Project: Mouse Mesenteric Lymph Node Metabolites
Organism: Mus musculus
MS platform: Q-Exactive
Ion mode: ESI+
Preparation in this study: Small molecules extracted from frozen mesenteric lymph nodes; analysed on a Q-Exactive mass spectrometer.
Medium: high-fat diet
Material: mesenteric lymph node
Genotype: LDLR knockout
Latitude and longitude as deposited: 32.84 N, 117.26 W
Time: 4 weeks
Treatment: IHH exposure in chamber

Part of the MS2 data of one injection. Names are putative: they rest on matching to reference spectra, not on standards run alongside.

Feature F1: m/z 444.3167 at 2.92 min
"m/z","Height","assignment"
"89.0597","100","C4H9O2+"
"133.0861","53","C6H13O3+"
"103.0755","44","C5H11O2+"
"59.0496","43","C3H7O+"
"147.1018","32","C7H15O3+"
"86.0965","17",""
"152.0584","12",""
"191.1312","11","C12H17NO+•"
"87.0448","8","C4H7O2+"
"101.0603","5","C5H9O2+"
"427.2985","5",""
"177.1138","4",""
"161.1188","4",""
"201.1258","4",""
"70.0659","3",""
"205.1460","3",""
"97.0294","3",""
"141.1848","2",""
"102.0677","2",""
"90.0637","2",""
"60.0530","2",""
"114.9461","2",""
"88.9902","2",""
-> Ion C20H46NO9+, likely [M+NH4]+ of C20H42O9; structure open. Estimated probability 0.97.

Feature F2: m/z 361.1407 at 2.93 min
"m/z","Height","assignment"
"273.1230","100","C15H17N2O3+ (C3H4O3 lost)"
"301.1172","53","C16H17N2O4+ (C2H4O2 lost)"
"255.1129","42","C15H15N2O2+"
"361.1461","39",""
"283.1070","33","C16H15N2O3+ (C2H6O3 lost)"
"274.1319","19","C15H18N2O3+•"
"333.1497","18",""
"227.1223","17",""
"302.1243","9",""
"178.0883","9",""
"315.1374","7",""
"109.1021","6","C8H13+"
"95.0862","6","C7H11+"
"232.9291","6",""
"199.1261","6",""
"213.1055","5",""
"284.1159","4",""
"243.7588","4",""
"303.7330","4",""
"57.0706","4","C4H9+"
"81.0710","4",""
"173.0209","4",""
"86.0965","4",""
"92.9569","4",""
"301.1523","4",""
-> Ion C18H21N2O6+, likely [M+H]+ of C18H20N2O6; structure open. Estimated probability 0.95.
Candidates for C18H20N2O6 [M+H]+, with the chance of each: CC1=C(CCC(=O)O)C(=Cc2[nH]c(C=O)c(C)c2CCC(=O)O)NC1=O (in silico), p=9%; Cc1c(-c2[nH]c(C=O)c(CCC(=O)O)c2C)[nH]c(C=O)c1CCC(=O)O (in silico), p=3%; Cc1c(C=O)[nH]c(-c2[nH]c(C=O)c(C)c2CCC(=O)O)c1CCC(=O)O (in silico), p=3%; not listed, p=85%

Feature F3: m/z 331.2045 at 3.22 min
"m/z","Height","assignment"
"210.1854","100","C13H24NO+"
"331.2046","52","C16H31N2O3S+ (precursor)"
"268.1725","29","C15H26NOS+ (CH5NO2 lost)"
"211.1890","21",""
"314.1776","17","C16H28NO3S+ (NH3 lost)"
"251.1460","14","C15H23OS+ (CH8N2O2 lost)"
"286.1876","13",""
"97.0107","10","C5H5S+"
"137.0421","7","C8H9S+"
"95.0866","6","C7H11+"
"269.1764","6",""
"285.1990","6","C15H29N2OS+ (CH2O2 lost)"
"81.0699","5","C6H9+"
"315.1805","5",""
"132.0117","5","C4H6NO2S+"
"107.0855","5","C8H11+"
"225.1305","5","C13H21OS+"
"210.1573","4",""
"109.1024","3",""
"173.1348","3",""
"191.1457","3",""
"93.0710","3",""
"76.0224","3",""
"175.1510","3",""
"287.1922","3",""
"121.1025","3",""
"87.0271","3",""
"234.1895","2",""
-> Ion formula C16H31N2O3S+; adduct and structure open. Estimated probability 0.96.

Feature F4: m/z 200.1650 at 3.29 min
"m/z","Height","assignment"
"95.0855","100","C7H11+"
"81.0700","95","C6H9+"
"128.9509","56",""
"74.0967","55","C4H12N+"
"146.9615","46",""
"147.1170","45","C11H15+ (2 H2O + NH3 lost)"
"85.0649","41","C5H9O+"
"131.9746","37",""
"67.0546","37","C5H7+"
"165.1298","27",""
"69.0702","24","C5H9+"
"100.0756","21","C5H10NO+"
"71.0494","21","C4H7O+"
"119.0870","18",""
"176.9834","18",""
"135.9474","18",""
"183.1409","17",""
"123.1183","17",""
"153.9579","15",""
"114.0565","15",""
"105.0710","15","C8H9+ (C3H13NO2 lost)"
"149.9867","14",""
"99.0814","14","C6H11O+"
"88.9692","14",""
"121.1028","13",""
"55.0551","12","C4H7+"
"91.0551","12","C7H7+"
"96.0898","12",""
-> Ion formula C11H22NO2+; adduct and structure open. Estimated probability 0.94.
Candidates for C11H21NO2 [M+H]+, with the chance of each: 10-oxoundecanamide, CC(=O)CCCCCCCCC(N)=O, p=15%; 11-oxoundecanamide, NC(=O)CCCCCCCCCC=O, p=8%; not listed, p=77%

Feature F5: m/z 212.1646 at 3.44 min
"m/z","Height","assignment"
"166.1590","100","C11H20N+ (CH2O2 lost)"
"149.1325","98","C11H17+ (CH5NO2 lost)"
"212.1647","94","C12H22NO2+ (precursor)"
"83.0856","85","C6H11+"
"81.0700","74","C6H9+"
"69.0702","71","C5H9+"
"88.0756","56","C4H10NO+"
"93.0707","55","C7H9+"
"107.0856","54","C8H11+"
"67.0546","46","C5H7+"
"121.1014","42","C9H13+ (C3H9NO2 lost)"
"111.0818","39",""
"159.1187","33",""
"57.0708","32","C4H9+"
"95.0866","29","C7H11+"
"109.1027","27",""
"167.1455","27",""
"97.0658","25","C6H9O+"
"195.1042","25",""
"55.0550","23","C4H7+"
"97.1019","14","C7H13+"
"170.1920","13",""
"79.0548","13","C6H7+"
"135.1182","12",""
"150.1377","11",""
"149.0973","11","C10H13O+ (C2H9NO lost)"
"99.0814","10","C6H11O+"
"149.9415","10",""
-> Ion formula C12H22NO2+; adduct and structure open. Estimated probability 1.00.

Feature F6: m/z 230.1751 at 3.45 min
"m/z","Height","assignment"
"212.1647","100","C12H22NO2+ (H2O lost)"
"166.1591","28","C11H20N+ (CH2O2 + H2O lost)"
"149.1326","21","C11H17+ (CH7NO3 lost)"
"213.1678","18",""
"167.1432","10","C11H19O+ (CH5NO2 lost)"
"83.0857","9","C6H11+"
"69.0702","8","C5H9+"
"81.0701","7","C6H9+"
"93.0699","7","C7H9+"
"121.1015","6","C9H13+"
"184.1724","6",""
"107.0856","5","C8H11+"
"111.0806","5","C7H11O+"
"167.1628","5",""
"159.1169","4","C12H15+ (H9NO3 lost)"
"194.1540","4","C12H20NO+ (2 H2O lost)"
"67.0546","4",""
"95.0855","4",""
"150.1359","4",""
"212.1363","4",""
"213.1503","3",""
"97.0658","3",""
"109.1023","3",""
"177.1296","3",""
"195.1407","3",""
"114.0928","2",""
"84.9605","2",""
-> Ion C12H24NO3+, likely [M+H]+ of C12H23NO3; structure open. Estimated probability 0.97.
Candidates for C12H23NO3 [M+H]+, with the chance of each: 12-amino-12-oxododecanoic acid, NC(=O)CCCCCCCCCCC(=O)O (in silico), p=21%; not listed, p=79%

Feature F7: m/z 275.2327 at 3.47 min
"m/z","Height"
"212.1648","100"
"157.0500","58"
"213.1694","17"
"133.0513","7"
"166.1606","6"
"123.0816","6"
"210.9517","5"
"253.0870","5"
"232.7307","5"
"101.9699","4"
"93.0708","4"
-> Not annotated.

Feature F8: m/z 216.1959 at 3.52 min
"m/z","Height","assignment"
"163.1481","100","C12H19+ (2 H2O + NH3 lost)"
"83.0856","67","C6H11+"
"181.1588","49","C12H21O+ (H2O + NH3 lost)"
"97.1012","47","C7H13+"
"107.0856","38","C8H11+"
"81.0700","35","C6H9+"
"69.0702","30","C5H9+"
"121.1013","29","C9H13+ (C3H13NO2 lost)"
"95.0855","25","C7H11+"
"55.0547","24","C4H7+"
"97.0649","22","C6H9O+"
"198.1855","21","C12H24NO+ (H2O lost)"
"111.0805","20","C7H11O+"
"125.0962","18",""
"164.1516","17",""
"93.0699","16","C7H9+"
"57.0704","15","C4H9+"
"109.1013","13","C8H13+"
"123.1169","10","C9H15+ (C3H11NO2 lost)"
"67.0546","9","C5H7+"
"100.0757","9","C5H10NO+"
"135.1171","9","C10H15+ (C2H11NO2 lost)"
"182.1649","8",""
"71.0858","8","C5H11+"
"139.1121","8","C9H15O+ (C3H11NO lost)"
"85.0649","7","C5H9O+"
"114.0915","7","C6H12NO+"
"216.1992","7",""
-> Ion formula C12H26NO2+; adduct and structure open. Estimated probability 1.00.

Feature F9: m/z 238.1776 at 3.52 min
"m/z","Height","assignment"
"238.1775","100","C12H25NNaO2+ (precursor)"
"123.0805","15","C8H11O+"
"121.1026","5",""
"101.0607","2","C5H9O2+"
"95.0861","1","C7H11+"
"127.1538","1",""
"84.9602","1",""
"155.8973","1",""
"163.1122","1",""
"124.0855","1",""
"67.0549","1","C5H7+"
"57.0707","1","C4H9+"
"109.0658","1","C7H9O+"
"52.9635","1",""
-> Ion formula C12H25NNaO2+; adduct and structure open. This ion alone may not settle the call. Estimated probability 0.98.

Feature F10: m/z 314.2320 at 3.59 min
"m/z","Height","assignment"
"85.0285","100","C4H5O2+"
"314.2319","43","C17H32NO4+ (precursor)"
"153.1275","17","C10H17O+"
"60.0812","11","C3H10N+"
"255.1589","9","C14H23O4+ (C3H9N lost)"
"81.0701","6","C6H9+"
"69.0708","5","C5H9+"
"86.0327","5",""
"109.1026","4",""
"144.1040","4",""
"135.1188","3",""
"111.1179","3",""
"95.0859","2",""
-> Level 3: CAR 10:1 | C17H31NO4 | [M+H]+.

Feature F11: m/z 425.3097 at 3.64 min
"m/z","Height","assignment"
"59.0496","100","C3H7O+"
"117.0910","33","C6H13O2+"
"57.0344","11","C3H5O+"
"89.0601","4","C4H9O2+ (*COC(C)CO)"
"175.1353","4",""
"118.0953","3",""
"123.0813","2","C8H11O+"
-> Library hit: PPG (7); C21H44O8; [M+H]+; CC(O)COC(C)COC(C)COC(C)COC(C)COC(C)COC(C)CO.

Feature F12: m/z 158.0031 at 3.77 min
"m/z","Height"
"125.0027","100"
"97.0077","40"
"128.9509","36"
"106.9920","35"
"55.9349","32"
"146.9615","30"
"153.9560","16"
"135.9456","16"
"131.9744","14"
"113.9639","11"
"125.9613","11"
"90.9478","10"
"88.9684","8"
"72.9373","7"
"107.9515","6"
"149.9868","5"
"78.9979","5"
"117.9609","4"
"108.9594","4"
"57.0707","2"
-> Unassigned.

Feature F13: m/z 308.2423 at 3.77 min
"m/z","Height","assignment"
"57.0340","100","C3H5O+"
"157.1224","30","C9H17O2+"
"59.0497","24","C3H7O+"
"99.0805","21","C6H11O+"
"115.0767","10",""
"81.0705","8","C6H9+"
"291.2208","4",""
"58.0375","4",""
"101.0972","3",""
"79.0554","2",""
"156.1788","2",""
"87.0637","2",""
"68.9516","2",""
-> Ion C15H34NO5+, likely [M+NH4]+ of C15H30O5; structure open. Estimated probability 0.97.
Candidates for C15H30O5 [M+NH4]+, with the chance of each: C=CCOCC(C)OCC(C)OCC(C)OCC(C)O, p=44%; 2-[2-[2-(2-prop-2-enoxypropoxy)propoxy]propoxy]propan-1-ol, C=CCOC(C)COC(C)COC(C)COC(C)CO, p=9%; CC1COC(C)COC(C)COC(C)COC(C)CO1 (in silico), p=3%; not listed, p=44%

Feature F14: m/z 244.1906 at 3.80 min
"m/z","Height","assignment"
"226.1802","100","C13H24NO2+ (H2O lost)"
"180.1748","30","C12H22N+ (CH2O2 + H2O lost)"
"227.1835","19",""
"163.1481","17","C12H19+ (CH7NO3 lost)"
"81.0700","10","C6H9+"
"83.0856","10","C6H11+"
"95.0855","9","C7H11+"
"107.0855","8","C8H11+"
"97.1012","7","C7H13+"
"181.1589","7","C12H21O+ (CH5NO2 lost)"
"121.1013","6","C9H13+"
"198.1855","6","C12H24NO+ (CH2O2 lost)"
"173.1326","5","C13H17+ (H9NO3 lost)"
"181.1781","5",""
"208.1698","5","C13H22NO+ (2 H2O lost)"
"69.0702","4",""
"93.0699","4",""
"67.0546","3",""
"124.1122","3",""
"164.1517","3",""
"111.0804","3",""
"55.0547","3",""
"57.0703","3",""
"97.0648","2",""
"100.0757","2",""
"109.1012","2",""
"71.0857","2",""
"138.1278","2",""
-> Ion C13H26NO3+, likely [M+H]+ of C13H25NO3; structure open. Estimated probability 0.98.
Candidates for C13H25NO3 [M+H]+, with the chance of each: 13-amino-13-oxotridecanoic acid, NC(=O)CCCCCCCCCCCC(=O)O (in silico), p=21%; not listed, p=79%

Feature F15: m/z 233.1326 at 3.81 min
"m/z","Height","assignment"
"233.1325","100","C18H17+ (precursor)"
"91.0543","47","C7H7+"
"105.0699","28","C8H9+"
"117.0700","22","C9H9+"
"218.1091","15","C17H14+•"
"191.0857","13","C15H11+ (C3H6 lost)"
"205.1013","11","C16H13+ (C2H4 lost)"
"155.0858","10","C12H11+ (C6H6 lost)"
"204.0961","6",""
"88.0225","5",""
"92.0585","4",""
"84.9607","4",""
"129.0713","4",""
"219.1155","4",""
"210.9524","3",""
"178.0797","2",""
"179.1085","2",""
"211.9431","2",""
"193.9323","2",""
"106.0741","2",""
"192.0932","1",""
"188.9272","1",""
"203.0889","1",""
"206.1069","1",""
"228.9627","1",""
"115.0561","1",""
"189.0308","1",""
-> Ion formula C18H17+; adduct and structure open. Estimated probability 1.00.

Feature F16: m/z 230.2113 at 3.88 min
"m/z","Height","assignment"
"177.1639","100","C13H21+ (2 H2O + NH3 lost)"
"69.0702","73","C5H9+"
"97.1013","70","C7H13+"
"95.0856","69","C7H11+"
"121.1014","67","C9H13+"
"195.1748","67","C13H23O+ (H2O + NH3 lost)"
"83.0858","58","C6H11+"
"81.0701","43","C6H9+"
"135.1171","41","C10H15+ (C3H13NO2 lost)"
"212.2010","31","C13H26NO+ (H2O lost)"
"107.0856","29","C8H11+"
"111.0805","28","C7H11O+"
"57.0704","28","C4H9+"
"125.0962","26","C8H13O+"
"97.0649","26","C6H9O+"
"93.0699","24","C7H9+"
"111.1182","24",""
"55.0548","23","C4H7+"
"178.1700","22",""
"71.0864","20","C5H11+"
"139.1139","19",""
"109.1024","15",""
"230.2151","15",""
"67.0551","14","C5H7+"
"114.0927","12",""
"85.1019","12","C6H13+"
"100.0767","12","C5H10NO+"
"115.0765","7","C6H11O2+"
-> Ion formula C13H28NO2+; adduct and structure open. Estimated probability 0.99.

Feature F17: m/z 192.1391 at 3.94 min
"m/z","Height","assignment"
"119.0494","100","C8H7O+ (*C(=O)c1cccc(C)c1)"
"192.1386","72","C12H18NO+ (precursor)"
"135.0443","33",""
"120.0529","12",""
"58.0656","11","C3H8N+"
"100.0760","7","C5H10NO+ (*C(=O)N(CC)CC)"
"133.0667","6",""
"107.9605","3",""
-> [M+H]+ of C12H17NO: DEET, CCN(CC)C(=O)c1cccc(C)c1. Class: Benzene and substituted derivatives. Estimated probability 0.91.
Candidates for C12H17NO [M+H]+, with the chance of each: DEET, CCN(CC)C(=O)c1cccc(C)c1, p=91%; N,N-diethyl-4-methylbenzamide, CCN(CC)C(=O)c1ccc(C)cc1, p=3%; not listed, p=6%

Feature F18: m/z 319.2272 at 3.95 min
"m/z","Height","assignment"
"273.2210","100","C19H29O+ (CH2O2 lost)"
"203.1796","58","C15H23+"
"255.2110","56","C19H27+ (CH2O2 + H2O lost)"
"301.2153","49","C20H29O2+ (H2O lost)"
"109.1014","43","C8H13+"
"274.2289","35","C19H30O+•"
"147.1188","25",""
"95.0866","23","C7H11+"
"121.1029","23",""
"123.1183","22",""
"123.0822","22",""
"199.1499","17",""
"107.0861","16","C8H11+"
"173.1344","12",""
"213.1665","11",""
"256.2175","11","C19H28+•"
"193.1252","11",""
"263.1668","11",""
"81.0706","10","C6H9+"
"231.1761","9","C16H23O+ (C4H8O2 lost)"
"133.1024","9","C10H13+"
"135.1182","9",""
"204.1851","8",""
"71.0499","8","C4H7O+"
"159.1183","8",""
"113.0970","8","C7H13O+"
"277.1827","8",""
"174.1379","8",""
-> Ion formula C20H31O3+; adduct and structure open. Estimated probability 1.00.

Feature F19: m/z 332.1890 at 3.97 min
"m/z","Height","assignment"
"332.1884","100","C16H30NO4S+ (precursor)"
"132.0117","39","C4H6NO2S+"
"212.1107","35","C11H18NOS+"
"258.1158","26","C12H20NO3S+ (C4H10O lost)"
"315.1613","21","C16H27O4S+ (NH3 lost)"
"154.1227","18","C9H16NO+"
"151.0580","18","C9H11S+"
"135.0807","17","C9H11O+"
"97.0109","16","C5H5S+"
"109.1015","16","C8H13+"
"230.1245","15",""
"86.0060","15","C3H4NS+"
"93.0699","15","C7H9+"
"169.0685","14","C9H13OS+"
"286.1834","12","C15H28NO2S+ (CH2O2 lost)"
"137.0981","11",""
"195.0866","11",""
"76.0224","10","C2H6NS+"
"107.0869","9",""
"228.1988","8",""
"316.1703","7",""
"69.0708","7","C5H9+"
"97.0658","6","C6H9O+"
"141.0749","6",""
"67.0549","6","C5H7+"
"81.0706","3","C6H9+"
"95.0862","3","C7H11+"
"173.1191","3",""
-> Ion C16H30NO4S+, likely [M+H]+ of C16H29NO4S; structure open. Estimated probability 0.83.
Candidates for C16H29NO4S [M+H]+, with the chance of each: CCCCOC(=O)CCCCCCCC1NC(C(=O)O)CS1 (in silico), p=15%; not listed, p=85%

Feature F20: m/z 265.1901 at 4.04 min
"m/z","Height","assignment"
"59.0496","100","C3H7O+"
"247.1806","68","C15H23N2O+ (H2O lost)"
"265.1912","64","C15H25N2O2+ (precursor)"
"248.1878","21","C15H24N2O+•"
"57.0708","15","C4H9+"
"115.1130","14",""
"219.1875","7",""
"123.0929","7","C7H11N2+"
"249.2097","5",""
"173.1548","4",""
"121.1032","4",""
"145.9341","4",""
"88.0232","3",""
-> Best ion formula, uncertain: C15H25N2O2+. Estimated probability 0.71.
